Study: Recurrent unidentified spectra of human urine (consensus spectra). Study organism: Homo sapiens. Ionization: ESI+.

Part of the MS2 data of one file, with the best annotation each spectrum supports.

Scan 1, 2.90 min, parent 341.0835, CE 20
[151.9832, 11] [C3H6NO2S2+ loss of C8H15NO4]  [158.0632, 13] [C7H12NOS+ loss of C4H9NO5S]  [165.0156, 10] [C4H9N2OS2+ loss of C7H12O5]  [197.0411, 16] [C5H13N2O2S2+ loss of C6H8O4]  [202.0530, 27] [C8H12NO3S+ loss of C3H9NO3S]  [220.0637, 100] [C8H14NO4S+ loss of C3H7NO2S]  [222.0792, 13] [C8H16NO4S+ loss of C3H5NO2S]  [279.0831, 14] [C10H19N2O3S2+ loss of CH2O3]
[323.0728, 18] [C11H19N2O5S2+ loss of H2O]  [341.0830, 38] [precursor]
-> C11H21N2O6S2+; most likely C11H20N2O6S2 as [M+H]+. No structure assigned. Class: Carboxylic acids and derivatives.

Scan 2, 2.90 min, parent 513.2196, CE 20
[229.1183, 2]  [257.1133, 100] [C11H17N2O5+]
-> The ion is C22H33N4O10+.

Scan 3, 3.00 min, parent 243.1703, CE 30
[84.0806, 100] [C5H10N+ loss of C7H13NO3]  [84.9596, 3]  [85.0840, 4]  [96.0443, 2]  [114.0660, 2]  [243.1705, 4] [precursor]
-> The ion is C12H23N2O3+. Class: Carboxylic acids and derivatives.

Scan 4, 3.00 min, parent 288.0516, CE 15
[148.0041, 39]  [152.0321, 5] [C5H7NNaO3+ loss of C4H8O3S]  [162.9823, 1]  [182.0270, 1]  [183.0312, 3]  [184.0041, 7] [C5H7NNaO3S+ loss of C4H8O3]  [202.0146, 2] [C5H9NNaO4S+ loss of C4H6O2]  [265.0044, 2]
[270.0409, 25] [C9H13NNaO5S+ loss of H2O]  [288.0516, 100] [precursor]
-> C9H15NNaO6S+; most likely C9H15NO6S as [M+Na]+. No structure assigned.

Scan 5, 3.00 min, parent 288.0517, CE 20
[148.0043, 100] [C2H7NNaO3S+ loss of C7H8O3]  [152.0322, 6] [C5H7NNaO3+ loss of C4H8O3S]  [162.0530, 3]  [162.9826, 5]  [166.0865, 3]  [184.0043, 7] [C5H7NNaO3S+ loss of C4H8O3]  [270.0412, 41] [C9H13NNaO5S+ loss of H2O]  [270.1128, 6]
[288.0518, 68] [precursor]
-> C9H15NNaO6S+; most likely C9H15NO6S as [M+Na]+. No structure assigned.

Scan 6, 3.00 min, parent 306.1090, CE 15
[245.0927, 1] [C13H13N2O3+ loss of CH3NO2]  [260.1035, 10] [C13H14N3O3+ loss of CH2O2]  [262.1191, 1] [C13H16N3O3+ loss of CO2]  [283.0118, 1]  [283.0470, 1]  [306.1090, 100] [precursor]
-> C14H16N3O5+; most likely C14H15N3O5 as [M+H]+. No structure assigned.

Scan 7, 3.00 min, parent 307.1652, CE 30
[58.0649, 2] [C3H8N+]  [84.0806, 2] [C5H10N+]  [128.1068, 2] [C7H14NO+ loss of C9H9NO3]  [173.1071, 1]  [216.1019, 1]  [219.0175, 1]  [261.1597, 32] [C15H21N2O2+ loss of CH2O2]  [262.1632, 3]
[279.0750, 1]  [307.1652, 100] [precursor]
-> The ion is C16H23N2O4+.

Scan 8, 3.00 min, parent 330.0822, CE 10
[114.0663, 4]  [154.0500, 100] [C7H8NO3+ loss of C6H8O6]  [330.0814, 82] [precursor]
-> C13H16NO9+; most likely C13H15NO9 as [M+H]+. No structure assigned. Class: Organooxygen compounds.

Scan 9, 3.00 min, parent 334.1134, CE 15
[109.0287, 7] [C6H5O2+]  [141.0546, 100] [C7H9O3+ loss of C6H11NO6]  [165.0548, 10] [C9H9O3+ loss of C4H11NO6]  [187.1076, 6]  [230.0459, 9] [C12H8NO4+ loss of CH12O5]  [274.1646, 41]  [274.9889, 7]  [281.0653, 13] [C13H13O7+ loss of 2 H2O + NH3]
[292.9990, 5]  [316.0481, 11]
-> C13H20NO9+; most likely C13H16O9 as [M+NH4]+. No structure assigned. Class: Organooxygen compounds.
Ranked candidates for C13H16O9 [M+NH4]+: 0.07 2-methoxyhydroquinone glucuronide, COc1cc(OC2OC(C(=O)O)C(O)C(O)C2O)ccc1O | 0.04 COc1cccc(OC2OC(C(=O)O)C(O)C(O)C2O)c1O | 0.89 other

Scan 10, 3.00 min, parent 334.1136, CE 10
[123.0441, 16] [C7H7O2+]  [141.0548, 100] [C7H9O3+ loss of C6H11NO6]  [194.0659, 14] [C6H12NO6+ loss of C7H8O3]  [230.0459, 14] [C12H8NO4+ loss of CH12O5]  [273.9932, 12]  [274.9890, 14]  [281.0656, 28] [C13H13O7+ loss of 2 H2O + NH3]  [306.0308, 13]
[307.0262, 15]  [334.1171, 21] [precursor]
-> C13H20NO9+; most likely C13H16O9 as [M+NH4]+. No structure assigned. Class: Organooxygen compounds.
Ranked candidates for C13H16O9 [M+NH4]+: 0.07 2-methoxyhydroquinone glucuronide, COc1cc(OC2OC(C(=O)O)C(O)C(O)C2O)ccc1O | 0.04 COc1cccc(OC2OC(C(=O)O)C(O)C(O)C2O)c1O | 0.89 other

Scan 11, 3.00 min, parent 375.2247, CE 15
[129.1022, 1] [C6H13N2O+]  [147.0767, 5] [C5H11N2O3+]  [147.1132, 6] [C6H15N2O2+]  [167.0563, 1] [C6H7N4O2+]  [199.1168, 2]  [229.1299, 2] [C9H17N4O3+ loss of C7H14O3]  [260.1973, 6] [C12H26N3O3+ loss of C4H5NO3]  [357.2144, 1] [C16H29N4O5+ loss of H2O]
[358.1979, 1] [C16H28N3O6+ loss of NH3]  [375.2245, 100] [precursor]
-> Ion formula probably C16H31N4O6+.
Ranked candidates for C16H30N4O6 [M+H]+: 0.17 aspartylleucyllysine, CC(C)CC(NC(=O)C(N)CC(=O)O)C(=O)NC(CCCCN)C(=O)O | 0.05 aspartylisoleucyllysine, CCC(C)C(NC(=O)C(N)CC(=O)O)C(=O)NC(CCCCN)C(=O)O | 0.04 glutamylvalyllysine, CC(C)C(NC(=O)C(N)CCC(=O)O)C(=O)NC(CCCCN)C(=O)O | 0.74 other

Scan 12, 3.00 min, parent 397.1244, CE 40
[149.0461, 6]  [187.0503, 10] [C10H7N2O2+]  [191.0453, 18] [C9H7N2O3+]  [201.0661, 27] [C11H9N2O2+ loss of C6H12O7]  [229.0610, 20] [C12H9N2O3+ loss of C5H12O6]  [241.0247, 6]  [247.0715, 12] [C12H11N2O4+ loss of C5H10O5]  [257.0194, 20]
[265.0820, 100] [C12H13N2O5+ loss of C5H8O4]  [275.0304, 6]
-> C17H21N2O9+; most likely C17H20N2O9 as [M+H]+. No structure assigned.

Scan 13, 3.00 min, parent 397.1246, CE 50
[124.0507, 20]  [149.0460, 27]  [173.0713, 19] [C10H9N2O+]  [175.0506, 14] [C9H7N2O2+]  [187.0505, 20] [C10H7N2O2+]  [191.0453, 98] [C9H7N2O3+]  [201.0659, 35] [C11H9N2O2+ loss of C6H12O7]  [229.0608, 22] [C12H9N2O3+ loss of C5H12O6]
[238.9867, 16]  [265.0821, 100] [C12H13N2O5+ loss of C5H8O4]
-> C17H21N2O9+; most likely C17H20N2O9 as [M+H]+. No structure assigned.

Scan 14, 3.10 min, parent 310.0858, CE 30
[114.0659, 4] [C4H8N3O+ loss of C9H8O3S]  [134.0709, 3]  [140.0707, 25] [C7H10NO2+ loss of C6H6N2O2S]  [143.0274, 19] [C5H7N2OS+ loss of C8H9NO3]  [150.0550, 100] [C8H8NO2+ loss of C5H8N2O2S]  [171.0223, 36] [C6H7N2O2S+ loss of C7H9NO2]  [184.0424, 4]  [237.9879, 4]
[257.0193, 4]  [310.0861, 14] [precursor]
-> C13H16N3O4S+; most likely C13H15N3O4S as [M+H]+. No structure assigned.

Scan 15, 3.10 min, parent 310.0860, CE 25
[114.0663, 7] [C4H8N3O+ loss of C9H8O3S]  [140.0707, 33] [C7H10NO2+ loss of C6H6N2O2S]  [143.0275, 15] [C5H7N2OS+ loss of C8H9NO3]  [150.0551, 100] [C8H8NO2+ loss of C5H8N2O2S]  [169.9857, 4]  [171.0224, 56] [C6H7N2O2S+ loss of C7H9NO2]  [184.0428, 7] [C8H10NO2S+ loss of C5H6N2O2]  [213.1237, 4]
[282.0019, 4]  [310.0859, 55] [precursor]
-> C13H16N3O4S+; most likely C13H15N3O4S as [M+H]+. No structure assigned.

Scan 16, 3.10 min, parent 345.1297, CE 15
[125.0712, 15] [C6H9N2O+]  [167.0817, 2] [C8H11N2O2+ loss of C6H10O6]  [169.0860, 3] [C9H13O3+ loss of C5H8N2O5]  [194.0484, 3]  [196.0606, 2] [C9H10NO4+ loss of C5H11NO4]  [213.0872, 20] [C9H13N2O4+ loss of C5H8O4]  [230.1137, 4]  [257.1134, 54] [C11H17N2O5+ loss of C3H4O3]
[328.1029, 2] [C14H18NO8+ loss of NH3]  [345.1295, 100] [precursor]
-> The ion is C14H21N2O8+.

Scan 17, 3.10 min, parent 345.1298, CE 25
[108.0447, 10] [C6H6NO+]  [125.0712, 100] [C6H9N2O+]  [167.0818, 27] [C8H11N2O2+ loss of C6H10O6]  [195.0767, 10] [C9H11N2O3+ loss of C5H10O5]  [196.0608, 17] [C9H10NO4+ loss of C5H11NO4]  [213.0873, 43] [C9H13N2O4+ loss of C5H8O4]  [257.0196, 10]  [257.1136, 83] [C11H17N2O5+ loss of C3H4O3]
[303.9801, 8]  [345.1297, 44] [precursor]
-> The ion is C14H21N2O8+.

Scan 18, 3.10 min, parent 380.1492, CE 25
[117.0849, 10]  [130.0500, 7] [C5H8NO3+]  [170.0813, 55] [C8H12NO3+]  [176.0377, 100] [C6H10NO3S+]  [188.0919, 31] [C8H14NO4+ loss of C6H12N2O3S]  [193.0645, 18]  [222.0055, 13]  [259.0748, 12] [C10H15N2O4S+ loss of C4H11NO3]
[305.0810, 9] [C11H17N2O6S+ loss of C3H9NO]  [380.1491, 12] [precursor]
-> C14H26N3O7S+; most likely C14H25N3O7S as [M+H]+. No structure assigned. Class: Carboxylic acids and derivatives.

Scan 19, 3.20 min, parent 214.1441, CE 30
[101.0237, 2] [C4H5O3+ loss of C7H15N]  [114.0666, 1]  [136.1125, 3] [C9H14N+ loss of C2H6O3]  [137.0964, 1]  [168.1021, 1]  [168.1138, 2]  [168.1388, 9] [C10H18NO+ loss of CH2O2]  [186.0555, 2]
[196.1337, 25] [C11H18NO2+ loss of H2O]  [214.1443, 100] [precursor]
-> C11H20NO3+; most likely C11H19NO3 as [M+H]+. No structure assigned.

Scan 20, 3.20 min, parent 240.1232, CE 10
[108.0810, 100] [C7H10N+ loss of C5H8O4]  [240.1229, 63] [precursor]
-> Ion formula probably C12H18NO4+.

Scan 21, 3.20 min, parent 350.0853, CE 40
[84.0810, 7] [C5H10N+]  [85.0285, 8] [C4H5O2+]  [114.0663, 7]  [125.0234, 4]  [130.0499, 3]  [158.0449, 5] [C6H8NO4+ loss of C8H9NaO4]  [174.0529, 100] [C8H9NNaO2+ loss of C6H8O6]  [174.1242, 9]
[210.0617, 4] [C6H12NO7+ loss of C8H5NaO]  [281.0018, 3]
-> Acetaminophen glucuronide, CC(=O)Nc1ccc(OC2OC(C(=O)O)C(O)C(O)C2O)cc1 or a close isomer (C14H17NO8, [M+Na]+).
Ranked candidates for C14H17NO8 [M+Na]+: 0.25 Acetaminophen glucuronide, CC(=O)Nc1ccc(OC2OC(C(=O)O)C(O)C(O)C2O)cc1 | 0.75 other

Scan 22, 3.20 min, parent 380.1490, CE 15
[170.0814, 11] [C8H12NO3+]  [176.0377, 44] [C6H10NO3S+]  [178.2263, 7]  [188.0919, 32] [C8H14NO4+ loss of C6H12N2O3S]  [193.0643, 34]  [222.0051, 7]  [259.0746, 4] [C10H15N2O4S+ loss of C4H11NO3]  [305.0797, 5] [C11H17N2O6S+ loss of C3H9NO]
[336.1670, 4]  [380.1487, 100] [precursor]
-> C14H26N3O7S+; most likely C14H25N3O7S as [M+H]+. No structure assigned. Class: Carboxylic acids and derivatives.

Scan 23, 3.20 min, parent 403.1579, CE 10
[178.2277, 1]  [227.1256, 3] [C10H20NaO4+ loss of C6H8O6]  [343.0451, 1]  [403.1581, 100] [precursor]
-> The ion is C16H28NaO10+.

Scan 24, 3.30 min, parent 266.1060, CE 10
[77.0056, 35] [C2H5OS+ loss of C8H15NO4]  [94.0324, 100] [C2H8NOS+ loss of C8H12O4]  [249.0868, 2]  [266.1046, 36] [precursor]
-> Formula only (level 4): C10H19NO5S, [M+H]+.

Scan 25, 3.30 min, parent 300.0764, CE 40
[88.0218, 71] [C3H6NS+]  [110.0351, 16] [C4H4N3O+ loss of C6H10N2O3S]  [128.0457, 5] [C4H6N3O2+ loss of C6H8N2O2S]  [134.0272, 20] [C4H8NO2S+ loss of C6H6N4O2]  [167.0566, 100] [C6H7N4O2+ loss of C4H7NO2S]  [168.0519, 3]  [179.0566, 24] [C7H7N4O2+ loss of C3H7NO2S]  [197.0672, 28] [C7H9N4O3+ loss of C3H5NOS]
-> C10H14N5O4S+; most likely C10H13N5O4S as [M+H]+. No structure assigned.

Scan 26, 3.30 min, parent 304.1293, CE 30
[107.0493, 76] [C7H7O+ loss of C8H11N3O3]  [110.0714, 85] [C5H8N3+ loss of C10H10O4]  [126.0550, 60] [C6H8NO2+ loss of C9H10N2O2]  [128.0707, 39] [C6H10NO2+ loss of C9H8N2O2]  [152.0818, 94] [C7H10N3O+ loss of C8H8O3]  [156.0768, 60] [C6H10N3O2+ loss of C9H8O2]  [180.0768, 34] [C8H10N3O2+ loss of C7H8O2]  [198.0874, 100] [C8H12N3O3+ loss of C7H6O]
[224.0004, 33]  [280.9047, 34]
-> C15H18N3O4+; most likely C15H17N3O4 as [M+H]+. No structure assigned. Class: Carboxylic acids and derivatives.

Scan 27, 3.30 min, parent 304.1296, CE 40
[107.0494, 55] [C7H7O+ loss of C8H11N3O3]  [110.0715, 100] [C5H8N3+ loss of C10H10O4]  [126.0552, 17] [C6H8NO2+ loss of C9H10N2O2]  [128.0707, 17] [C6H10NO2+ loss of C9H8N2O2]  [142.0176, 8]  [152.0820, 36] [C7H10N3O+ loss of C8H8O3]  [156.0768, 36] [C6H10N3O2+ loss of C9H8O2]  [198.0869, 9] [C8H12N3O3+ loss of C7H6O]
[200.9845, 11]  [252.9103, 7]
-> C15H18N3O4+; most likely C15H17N3O4 as [M+H]+. No structure assigned. Class: Carboxylic acids and derivatives.

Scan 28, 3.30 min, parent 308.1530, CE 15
[122.0270, 5] [C3H8NO2S+ loss of C10H18O3]  [151.1119, 7] [C10H15O+ loss of C3H11NO4S]  [185.0808, 3]  [244.1544, 100] [C12H22NO4+ loss of CH4OS]  [246.0485, 3]  [254.1207, 4] [C13H20NO2S+ loss of 3 H2O]  [255.1050, 3]  [272.1314, 14] [C13H22NO3S+ loss of 2 H2O]
[290.1419, 14] [C13H24NO4S+ loss of H2O]  [308.1515, 8] [precursor]
-> C13H26NO5S+; most likely C13H25NO5S as [M+H]+. No structure assigned.

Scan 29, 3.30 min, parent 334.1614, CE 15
[114.0664, 31] [C4H8N3O+]  [184.9727, 5]  [201.1237, 100] [C9H17N2O3+ loss of C4H7NO4]  [217.0824, 20] [C8H13N2O5+ loss of C5H11NO2]  [229.1187, 51] [C10H17N2O4+ loss of C3H7NO3]  [230.0466, 27]  [243.1345, 9] [C11H19N2O4+ loss of C2H5NO3]  [316.0489, 23]
[316.1501, 14] [C13H22N3O6+ loss of H2O]  [334.1626, 12] [precursor]
-> C13H24N3O7+; most likely C13H23N3O7 as [M+H]+. No structure assigned.

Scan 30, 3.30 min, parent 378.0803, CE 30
[70.0652, 5] [C4H8N+]  [84.0808, 3]  [110.0965, 4]  [114.0665, 8]  [184.0971, 11] [C9H14NO3+ loss of C6H3NaO6]  [189.0872, 4]  [199.0215, 5] [C6H8NaO6+ loss of C9H9NO3]  [202.0479, 100] [C9H9NNaO3+ loss of C6H8O6]
[216.0331, 5]  [378.0813, 4] [precursor]
-> C15H17NNaO9+; most likely C15H17NO9 as [M+Na]+. No structure assigned.

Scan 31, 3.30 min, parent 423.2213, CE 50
[72.0807, 5] [C4H10N+]  [84.0807, 7] [C5H10N+]  [85.0283, 5] [C4H5O2+]  [86.0964, 22] [C5H12N+]  [178.2248, 15]  [187.0275, 6]  [205.0944, 24]  [223.1050, 100]
[247.1073, 12]  [280.0845, 5]
-> The ion is C18H32N4NaO6+.

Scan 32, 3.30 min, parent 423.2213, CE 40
[70.0287, 3]  [84.0807, 2]  [86.0965, 11] [C5H12N+]  [155.1176, 2]  [178.2285, 7]  [201.1234, 5] [C9H17N2O3+]  [205.0945, 7] [C9H14N2NaO2+]  [223.1051, 100] [C9H16N2NaO3+]
[224.9960, 3]  [247.1073, 8]
-> The ion is C18H32N4NaO6+.

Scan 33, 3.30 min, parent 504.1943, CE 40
[74.0603, 41] [C3H8NO+]  [116.0708, 100] [C5H10NO2+]  [145.0610, 48] [C5H9N2O3+]  [173.0559, 55] [C6H9N2O4+]  [196.0607, 30] [C9H10NO4+]  [210.0876, 37] [C9H12N3O3+]  [228.0982, 28] [C9H14N3O4+]  [231.0978, 30] [C9H15N2O5+]
[238.0825, 44] [C10H12N3O4+]  [256.0931, 64] [C10H14N3O5+]
-> C19H30N5O11+; most likely C19H29N5O11 as [M+H]+. No structure assigned. Class: Polypeptides.
Ranked candidates for C19H29N5O11 [M+H]+: 0.10 CC(O)C(NC(=O)CNC(=O)C(N)CC(=O)O)C(=O)NC(CC(=O)O)C(=O)N1CCCC1C(=O)O (in silico) | 0.90 other

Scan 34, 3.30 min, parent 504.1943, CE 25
[116.0706, 38] [C5H10NO2+]  [173.0557, 22] [C6H9N2O4+]  [217.0820, 13] [C8H13N2O5+]  [231.0976, 53] [C9H15N2O5+]  [256.0929, 30] [C10H14N3O5+]  [274.1035, 28] [C10H16N3O6+]  [343.1251, 10]  [353.1094, 16]
[371.1199, 67] [C14H19N4O8+ loss of C5H11NO3]  [389.1305, 100] [C14H21N4O9+ loss of C5H9NO2]
-> C19H30N5O11+; most likely C19H29N5O11 as [M+H]+. No structure assigned. Class: Polypeptides.
Ranked candidates for C19H29N5O11 [M+H]+: 0.10 CC(O)C(NC(=O)CNC(=O)C(N)CC(=O)O)C(=O)NC(CC(=O)O)C(=O)N1CCCC1C(=O)O (in silico) | 0.90 other

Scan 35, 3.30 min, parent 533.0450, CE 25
[201.0054, 15]  [219.0161, 30]  [271.0112, 19]  [299.0063, 56] [C9H4FN4O7+]  [313.0219, 46] [C10H6FN4O7+]  [317.0169, 36]  [331.0326, 21]  [356.1677, 14]
[357.0118, 100]  [375.0226, 28]
-> Level 4: C18H9FN8O11 | [M+H]+.

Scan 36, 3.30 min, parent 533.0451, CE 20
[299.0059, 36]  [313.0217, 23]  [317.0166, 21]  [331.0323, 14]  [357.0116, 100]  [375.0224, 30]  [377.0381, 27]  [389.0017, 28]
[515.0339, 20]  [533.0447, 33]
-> Level 4: C18H10FN8O11+.

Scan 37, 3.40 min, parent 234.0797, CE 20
[56.0498, 7] [C3H6N+ loss of C6H10O4S]  [74.0239, 3]  [98.0604, 15] [C5H8NO+ loss of C4H8O3S]  [102.0551, 3]  [144.0659, 100] [C6H10NO3+ loss of C3H6OS]  [146.0274, 2]  [154.0326, 4]  [155.0083, 5]
[192.0693, 7] [C7H14NO3S+ loss of C2H2O]  [234.0768, 8]
-> The ion is C9H16NO4S+. Class: Carboxylic acids and derivatives.

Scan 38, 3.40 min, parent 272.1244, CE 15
[114.0663, 100] [C4H8N3O+ loss of C7H10O4]  [272.1248, 26] [precursor]
-> The ion is C11H18N3O5+.
